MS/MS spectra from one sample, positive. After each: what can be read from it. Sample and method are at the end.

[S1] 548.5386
264.268;1.000 "C18H34N+"
82.066;0.151 "C5H8N+"
548.540;0.146 "precursor"
282.279;0.108 "C18H36NO+"
252.268;0.089 "C17H34N+"
96.081;0.050 "C6H10N+"
56.050;0.043 "C3H6N+"
Annotation: Head-group and chain ions give ceramide: Cer 18:1;O2/18:0, C36H71NO3, [M+H-H2O]+. Elutes at 4.3 min.

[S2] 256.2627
256.263;1.000 "precursor"
81.070;0.109 "C6H9+ (C10H25NO lost)"
95.086;0.103 "C7H11+ (C9H23NO lost)"
57.071;0.085 "C4H9+ (C12H25NO lost)"
83.086;0.081 "C6H11+ (C10H23NO lost)"
67.055;0.073 "C5H7+ (C11H27NO lost)"
69.070;0.072 "C5H9+ (C11H25NO lost)"
88.076;0.069 "C4H10NO+ (C12H24 lost)"
71.050;0.043 "C4H7O+ (C12H27N lost)"
109.101;0.043
55.055;0.042 "C4H7+"
238.099;0.042
102.092;0.039 "C5H12NO+ (C11H22 lost)"
71.086;0.031 "C5H11+ (C11H23NO lost)"
97.101;0.029 "C7H13+ (C9H21NO lost)"
74.061;0.025 "C3H8NO+ (C13H26 lost)"
60.045;0.020
238.253;0.020
116.108;0.019
116.053;0.018
131.073;0.017
74.006;0.016
236.047;0.016
93.070;0.016
139.031;0.016
56.050;0.015
Annotation: [M+H]+ of C16H33NO. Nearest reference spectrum Palmitamide, CCCCCCCCCCCCCCCC(N)=O; the fit is partial, so an isomer is as likely. Shorthand FA 16:0 amide. The spectrum does not place double bonds or branches. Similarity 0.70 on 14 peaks. Elutes at 3.4 min.

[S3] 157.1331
113.108;1.000 "C6H13N2+ (C2H4O lost)"
70.066;0.389 "C4H8N+ (C4H9NO lost)"
157.134;0.250 "precursor"
96.081;0.179 "C6H10N+ (C2H7NO lost)"
72.081;0.170 "C4H10N+ (C4H7NO lost)"
115.964;0.134
86.097;0.128 "C5H12N+ (C3H5NO lost)"
88.076;0.090 "C4H10NO+ (C4H7N lost)"
116.071;0.071
114.092;0.068 "C6H12NO+ (C2H5N lost)"
74.938;0.060
Annotation: The ion is C8H17N2O+. Elutes at 3.9 min.

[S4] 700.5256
264.268;1.000 "C18H34N+"
337.273;0.390 "C21H37O3+"
184.073;0.215 "C5H15NO4P+"
81.070;0.201 "C6H9+"
67.055;0.196 "C5H7+"
82.066;0.174 "C5H8N+"
520.509;0.172 "C34H66NO2+ (C5H9O5P lost)"
95.086;0.150 "C7H11+"
364.261;0.129 "C18H39NO4P+"
69.070;0.120 "C5H9+"
313.274;0.113 "C19H37O3+"
79.055;0.089 "C6H7+"
55.055;0.084 "C4H7+"
57.070;0.081 "C4H9+"
682.558;0.080
282.278;0.078
83.086;0.078 "C6H11+"
86.097;0.077 "C5H12N+"
502.500;0.075 "C34H64NO+ (C5H11O6P lost)"
93.070;0.074 "C7H9+"
252.270;0.064 "C17H34N+"
109.102;0.057 "C8H13+"
125.000;0.053 "C2H6O4P+"
71.086;0.045 "C5H11+"
91.055;0.042 "C7H7+"
121.101;0.041 "C9H13+"
56.050;0.041 "C3H6N+"
96.081;0.040 "C6H10N+"
Annotation: The ion is C39H75NO7P+. Class: Glycerophospholipids. Elutes at 3.7 min.

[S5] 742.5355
601.518;1.000 "C39H69O4+ (C2H8NO4P lost)"
67.055;0.327 "C5H7+"
81.070;0.311 "C6H9+"
95.086;0.255 "C7H11+"
69.070;0.179 "C5H9+"
55.055;0.142 "C4H7+"
93.070;0.135 "C7H9+"
79.055;0.120 "C6H7+"
83.086;0.102 "C6H11+"
109.101;0.092 "C8H13+"
57.071;0.078 "C4H9+"
107.086;0.067 "C8H11+"
91.055;0.065 "C7H7+"
121.101;0.062 "C9H13+"
184.073;0.062 "C5H15NO4P+"
97.101;0.056 "C7H13+"
135.117;0.049 "C10H15+"
71.086;0.048 "C5H11+"
105.070;0.040 "C8H9+"
Annotation: The ion is C41H77NO8P+. Class: Glycerophospholipids. Elutes at 3.6 min.

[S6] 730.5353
184.073;1.000 "C5H15NO4P+"
86.097;0.304 "C5H12N+"
125.000;0.202 "C2H6O4P+"
589.519;0.199 "C38H69O4+ (C2H8NO4P lost)"
81.070;0.107 "C6H9+"
67.055;0.106 "C5H7+"
339.289;0.101 "C21H39O3+"
95.086;0.092 "C7H11+"
57.071;0.070 "C4H9+"
69.070;0.066 "C5H9+"
60.081;0.061 "C3H10N+"
55.055;0.051 "C4H7+"
71.086;0.050 "C5H11+"
83.086;0.046 "C6H11+"
Annotation: The ion is C40H77NO8P+. Class: Glycerophospholipids. Elutes at 3.6 min.

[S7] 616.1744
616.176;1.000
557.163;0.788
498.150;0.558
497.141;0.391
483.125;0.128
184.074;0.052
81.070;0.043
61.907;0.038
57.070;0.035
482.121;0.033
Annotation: Unassigned. Elutes at 3.6 min.

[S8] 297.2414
279.232;1.000 "C18H31O2+ (H2O lost)"
81.070;0.633 "C6H9+"
95.086;0.524 "C7H11+"
183.138;0.490 "C11H19O2+ (C7H14O lost)"
67.055;0.484 "C5H7+"
71.086;0.436 "C5H11+"
69.070;0.343 "C5H9+"
109.101;0.319 "C8H13+ (C10H20O3 lost)"
55.055;0.276 "C4H7+"
93.070;0.273 "C7H9+"
83.086;0.267 "C6H11+"
99.081;0.254 "C6H11O+ (C12H22O2 lost)"
107.086;0.217 "C8H11+ (C10H22O3 lost)"
261.221;0.209 "C18H29O+ (2 H2O lost)"
147.117;0.191 "C11H15+ (C7H18O3 lost)"
57.071;0.175 "C4H9+"
79.055;0.174 "C6H7+"
97.101;0.174 "C7H13+"
121.101;0.171 "C9H13+ (C9H20O3 lost)"
153.128;0.156 "C10H17O+ (C8H16O2 lost)"
123.117;0.148 "C9H15+ (C9H18O3 lost)"
251.237;0.145 "C17H31O+ (CH2O2 lost)"
135.117;0.141 "C10H15+ (C8H18O3 lost)"
55.019;0.133 "C3H3O+"
297.243;0.126 "precursor"
105.070;0.123 "C8H9+ (C10H24O3 lost)"
91.055;0.117 "C7H7+"
243.210;0.117
125.096;0.107 "C8H13O+ (C10H20O2 lost)"
119.085;0.097 "C9H11+ (C9H22O3 lost)"
137.133;0.091 "C10H17+ (C8H16O3 lost)"
233.226;0.077 "C17H29+ (CH2O2 + H2O lost)"
97.065;0.074 "C6H9O+"
163.148;0.071 "C12H19+ (C6H14O3 lost)"
57.034;0.071 "C3H5O+"
165.128;0.070 "C11H17O+ (C7H16O2 lost)"
Annotation: The ion is C18H33O3+. Elutes at 3.0 min.

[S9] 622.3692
184.073;1.000 "C5H15NO4P+"
481.348;0.366
86.097;0.340 "C5H12N+"
125.000;0.216 "C2H6O4P+"
113.060;0.106 "C6H9O2+"
95.086;0.086 "C7H11+"
57.071;0.082 "C4H9+"
60.081;0.067 "C3H10N+"
71.086;0.061 "C5H11+"
67.055;0.054 "C5H7+"
81.070;0.042 "C6H9+"
Annotation: The ion is C30H57NO10P+. Class: Glycerophospholipids. Elutes at 3.1 min.

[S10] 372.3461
88.076;1.000
69.070;0.921 "C5H9+"
83.086;0.704 "C6H11+"
97.102;0.701 "C7H13+"
372.347;0.683 "precursor"
81.070;0.657 "C6H9+"
95.086;0.640 "C7H11+"
57.071;0.568 "C4H9+"
55.055;0.490 "C4H7+"
354.336;0.465 "C22H44NO2+ (H2O lost)"
71.086;0.427 "C5H11+"
67.055;0.402 "C5H7+"
319.299;0.349 "C22H39O+ (2 H2O + NH3 lost)"
111.117;0.343 "C8H15+"
109.101;0.296 "C8H13+"
355.320;0.295 "C22H43O3+ (NH3 lost)"
70.066;0.272
336.326;0.262 "C22H42NO+ (2 H2O lost)"
311.293;0.237
106.087;0.200
85.102;0.170 "C6H13+"
123.117;0.158 "C9H15+"
337.309;0.151 "C22H41O2+ (H2O + NH3 lost)"
121.101;0.150 "C9H13+"
93.070;0.142 "C7H9+"
135.117;0.128 "C10H15+"
301.289;0.119 "C22H37+ (H9NO3 lost)"
133.101;0.117 "C10H13+"
125.133;0.107 "C9H17+"
107.086;0.103 "C8H11+"
79.055;0.093 "C6H7+"
119.086;0.087 "C9H11+"
147.117;0.078 "C11H15+"
149.133;0.076 "C11H17+"
161.133;0.076 "C12H17+"
137.133;0.066 "C10H17+"
Annotation: The ion is C22H46NO3+. Elutes at 3.0 min.

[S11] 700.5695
264.268;1.000 "C18H34N+"
337.273;0.249 "C21H37O3+"
82.066;0.166 "C5H8N+"
520.508;0.166 "C34H66NO2+ (C6H12O6 lost)"
81.070;0.134 "C6H9+"
67.055;0.133 "C5H7+"
184.073;0.103
95.086;0.097 "C7H11+"
69.070;0.077 "C5H9+"
502.498;0.070 "C34H64NO+ (C6H14O7 lost)"
282.279;0.069 "C18H36NO+"
79.055;0.068 "C6H7+"
252.268;0.065
57.071;0.064 "C4H9+"
364.261;0.062
55.055;0.062 "C4H7+"
682.560;0.057
83.086;0.054 "C6H11+"
93.070;0.050 "C7H9+"
86.097;0.042
313.272;0.042
109.102;0.041 "C8H13+"
Annotation: [M+H]+ of HexCer 18:1;O2/16:0, C40H77NO8 (rule-based lipid annotation). Double-bond positions are not determined. Elutes at 3.7 min.

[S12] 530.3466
133.101;1.000 "C10H13+"
149.096;0.264 "C10H13O+"
189.112;0.239 "C9H17O4+"
171.102;0.179 "C9H15O3+"
91.055;0.165 "C7H7+"
57.071;0.096 "C4H9+"
85.065;0.094 "C5H9O+"
485.289;0.079 "C29H41O6+ (C2H7N lost)"
127.075;0.071 "C7H11O2+"
337.201;0.069 "C19H29O5+ (C12H19NO lost)"
111.081;0.069 "C7H11O+"
153.091;0.066 "C9H13O2+"
69.070;0.059 "C5H9+"
81.070;0.057 "C6H9+"
79.055;0.054 "C6H7+"
105.070;0.041 "C8H9+"
69.034;0.041 "C4H5O+"
Annotation: Ion C31H48NO6+, likely [M+NH4]+ of C31H44O6; structure open. Class: Benzene and substituted derivatives. Elutes at 3.1 min.

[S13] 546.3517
104.107;1.000 "C5H14NO+"
487.279;0.386 "C23H45NaO7P+ (C3H9N lost)"
546.353;0.356 "precursor"
86.097;0.237 "C5H12N+"
146.982;0.129 "C2H5NaO4P+"
341.304;0.063
57.071;0.053 "C4H9+"
71.086;0.053 "C5H11+"
60.081;0.049 "C3H10N+"
Annotation: LPC 18:0, C26H54NO7P, [M+Na]+ (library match). Compound class: lysophosphatidylcholine. Elutes at 3.0 min.

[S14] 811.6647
184.073;1.000 "C5H15NO4P+"
86.097;0.301 "C5H12N+"
125.000;0.216 "C2H6O4P+"
60.081;0.062 "C3H10N+"
185.077;0.054
Annotation: sphingomyelin; SM 42:3;O2; C47H91N2O6P; [M+H]+. Elutes at 4.0 min.

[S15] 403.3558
385.346;1.000 "C27H45O+ (H2O lost)"
367.335;0.749 "C27H43+ (2 H2O lost)"
95.086;0.458 "C7H11+"
159.117;0.385 "C12H15+"
81.070;0.350 "C6H9+"
105.070;0.336 "C8H9+"
69.071;0.245 "C5H9+"
133.101;0.219 "C10H13+"
145.101;0.213 "C11H13+"
129.018;0.205
109.101;0.189 "C8H13+"
83.086;0.189 "C6H11+"
67.055;0.182 "C5H7+"
213.163;0.164 "C16H21+ (C11H26O2 lost)"
93.070;0.153 "C7H9+"
57.071;0.151 "C4H9+"
107.086;0.151 "C8H11+"
55.055;0.143 "C4H7+"
147.116;0.140 "C11H15+"
173.132;0.137 "C13H17+"
119.086;0.135 "C9H11+"
71.086;0.132 "C5H11+"
201.164;0.122 "C15H21+"
91.055;0.117 "C7H7+"
131.085;0.115 "C10H11+"
161.132;0.109 "C12H17+"
184.073;0.108
187.148;0.106 "C14H19+"
121.101;0.102 "C9H13+"
135.117;0.100 "C10H15+"
97.101;0.099 "C7H13+"
79.055;0.088 "C6H7+"
241.195;0.085
185.081;0.082
123.117;0.080 "C9H15+"
111.117;0.078 "C8H15+"
Annotation: Best ion formula, uncertain: C27H47O2+. Elutes at 3.5 min.
Ranked candidates for C27H46O2 [M+H]+: 7alpha-Hydroxycholesterol, CC(C)CCCC(C)C1CCC2C3C(O)C=C4CC(O)CCC4(C)C3CCC12C, p=0.27; CC(C)CCCC(C)C1CCC2(O)C3CC=C4CC(O)CCC4(C)C3CCC12C, p=0.13; 5Alpha-Cholestan-3Beta-Ol-6-One, CC(C)CCCC(C)C1CCC2C3CC(=O)C4CC(O)CCC4(C)C3CCC12C, p=0.08; CCCCCCCCC1CCC2C3CC(=O)C4CC(O)CCC4(C)C3CCC12C, p=0.05; 5a-hydroxy-6-ketocholestane, CC(C)CCCC(C)C1CCC2C3CC(=O)C4(O)CCCCC4(C)C3CCC12C, p=0.03; other, p=0.44

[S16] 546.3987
104.107;1.000
89.060;0.850
133.086;0.521
71.086;0.487 "C5H11+"
121.065;0.377 "C8H9O+"
529.374;0.372 "C29H53O8+ (NH3 lost)"
487.279;0.370
57.071;0.323 "C4H9+"
403.232;0.297 "C20H35O8+ (C9H21N lost)"
86.097;0.254
85.102;0.251 "C6H13+"
291.232;0.250 "C19H31O2+"
177.112;0.210
247.205;0.195 "C17H27O+"
146.982;0.146
165.091;0.139 "C10H13O2+"
91.055;0.136 "C7H7+"
93.070;0.114 "C7H9+"
335.258;0.113
87.045;0.101 "C4H7O2+"
184.073;0.101 "C9H12O4+•"
147.080;0.080 "C10H11O+"
209.117;0.078 "C12H17O3+"
105.070;0.059 "C8H9+"
341.303;0.059
361.273;0.054
119.086;0.053 "C9H11+"
135.080;0.052 "C9H11O+"
221.138;0.047
315.179;0.046
60.082;0.043
69.070;0.043 "C5H9+"
67.055;0.041 "C5H7+"
149.096;0.041 "C10H13O+"
81.070;0.041 "C6H9+"
Annotation: Best ion formula, uncertain: C29H56NO8+. Elutes at 3.0 min.

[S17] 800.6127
184.073;1.000 "C5H15NO4P+"
86.097;0.316 "C5H12N+"
125.000;0.208 "C2H6O4P+"
60.081;0.066 "C3H10N+"
Annotation: The ion is C45H87NO8P+. Class: Glycerophospholipids. Elutes at 3.2 min.

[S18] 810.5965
184.073;1.000 "C5H15NO4P+"
86.097;0.363 "C5H12N+"
125.000;0.217 "C2H6O4P+"
60.081;0.058 "C3H10N+"
71.074;0.048
146.982;0.045
Annotation: Ion C46H85NO8P+, likely [M+H]+ of C46H84NO8P; structure open. Elutes at 3.5 min.

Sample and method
Sample origin: Golden Syrian hamster
MS platform: Q Exactive Plus
Study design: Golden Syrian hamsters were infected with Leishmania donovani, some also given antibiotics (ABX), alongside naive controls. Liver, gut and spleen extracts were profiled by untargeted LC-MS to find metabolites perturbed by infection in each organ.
Material: liver
Method: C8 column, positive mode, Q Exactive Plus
Treatment: no antibiotics
Health: infected with Leishmania donovani
Title: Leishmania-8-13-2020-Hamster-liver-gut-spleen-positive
